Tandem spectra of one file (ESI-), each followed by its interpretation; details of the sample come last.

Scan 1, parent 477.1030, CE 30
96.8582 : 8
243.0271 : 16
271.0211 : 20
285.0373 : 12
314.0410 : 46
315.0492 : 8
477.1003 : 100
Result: Neutral formula C22H22O12 ([M-H]-); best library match Isorhamnetin-3-O-glucoside, SMILES COc1cc(-c2oc3cc(O)cc(O)c3c(=O)c2OC2OC(CO)C(O)C(O)C2O)ccc1O. A positional isomer or stereoisomer could give the same spectrum. Belongs to Phenylpropanoids and polyketides / Flavonoids. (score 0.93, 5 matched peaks).
Assigned peaks: m/z 243.0271 C13H7O5-; m/z 285.0373 C15H9O6-; m/z 314.0410 C16H10O7-•; m/z 315.0492 C16H11O7-; m/z 477.1003 C22H21O12- (precursor)

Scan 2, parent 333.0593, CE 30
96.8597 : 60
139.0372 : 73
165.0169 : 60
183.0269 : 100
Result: C16H13O8-; most likely C16H14O8 as [M-H]-. No structure assigned.
Assigned peaks: m/z 165.0169 C8H5O4-; m/z 183.0269 C8H7O5-
Candidates for C16H14O8 [M-H]-, with the chance of each: 0.09 Cc1cc(O)cc(O)c1C(=O)Oc1c(O)cc(O)c(C(=O)O)c1C (in silico); 0.05 Cc1cc(O)cc(O)c1C(=O)Oc1c(O)cc(C)c(C(=O)O)c1O; 0.86 other

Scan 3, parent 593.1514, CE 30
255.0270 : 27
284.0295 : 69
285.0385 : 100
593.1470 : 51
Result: Ion formula C27H29O15-; adduct and structure open. Likely class: Flavonoids.
Assigned peaks: m/z 284.0295 C15H8O6-•; m/z 285.0385 C15H9O6-; m/z 593.1470 C27H29O15- (precursor)
Candidates for C27H30O15 [M-H]-, with the chance of each: 0.07 CC1OC(OC2C(Oc3c(-c4ccc(O)c(O)c4)oc4cccc(O)c4c3=O)OC(CO)C(O)C2O)C(O)C(O)C1O; 0.06 kaempferol-3-O-rutinoside, CC1OC(OCC2OC(Oc3c(-c4ccc(O)cc4)oc4cc(O)cc(O)c4c3=O)C(O)C(O)C2O)C(O)C(O)C1O; 0.87 other

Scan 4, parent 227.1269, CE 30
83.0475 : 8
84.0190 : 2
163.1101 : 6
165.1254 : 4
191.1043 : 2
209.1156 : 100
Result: C12H19O4-; most likely C12H20O4 as [M-H]-. No structure assigned.
Assigned peaks: m/z 163.1101 C11H15O-; m/z 209.1156 C12H17O3-

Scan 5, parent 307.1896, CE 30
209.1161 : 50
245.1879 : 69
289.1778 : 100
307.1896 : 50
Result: C18H27O4-; most likely C18H28O4 as [M-H]-. No structure assigned.
Assigned peaks: m/z 209.1161 C12H17O3-; m/z 245.1879 C17H25O-; m/z 289.1778 C18H25O3-; m/z 307.1896 C18H27O4- (precursor)

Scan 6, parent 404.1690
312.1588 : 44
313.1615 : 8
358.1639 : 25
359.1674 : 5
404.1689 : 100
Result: Ion formula C21H26NO7-; adduct and structure open.
Assigned peaks: m/z 312.1588 C19H22NO3-; m/z 358.1639 C20H24NO5-; m/z 404.1689 C21H26NO7- (precursor)

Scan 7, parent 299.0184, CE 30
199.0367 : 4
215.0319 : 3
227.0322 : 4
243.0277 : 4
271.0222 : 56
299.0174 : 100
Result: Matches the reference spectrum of Demethylwedelolactone. Formula C15H8O7, ion [M-H]-, structure c1(O)cc2c(cc1O)oc1c3c(O)cc(O)cc3oc(=O)c21. Ambiguous: Isodemethylwedelolactone (O=c1oc2c(O)cc(O)cc2c2oc3cc(O)c(O)cc3c12) fits too. Class: Phenylpropanoids and polyketides / Isoflavonoids. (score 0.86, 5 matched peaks).
Assigned peaks: m/z 199.0367 C12H7O3-; m/z 215.0319 C12H7O4-; m/z 227.0322 C13H7O4-; m/z 243.0277 C13H7O5-; m/z 299.0174 C15H7O7- (precursor)

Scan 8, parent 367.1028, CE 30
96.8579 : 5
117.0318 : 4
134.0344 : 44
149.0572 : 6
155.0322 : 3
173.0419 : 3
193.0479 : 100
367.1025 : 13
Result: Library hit: 3-O-Feruloylquinic acid; C17H20O9; [M-H]-; C(=CC(=O)OC1CC(O)(C(=O)O)CC(O)C1O)c1ccc(O)c(OC)c1. (Organooxygen compounds). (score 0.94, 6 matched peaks).
Assigned peaks: m/z 193.0479 C10H9O4- (piece *OC(=O)C=Cc1ccc(O)c(OC)c1); m/z 367.1025 C17H19O9- (precursor)
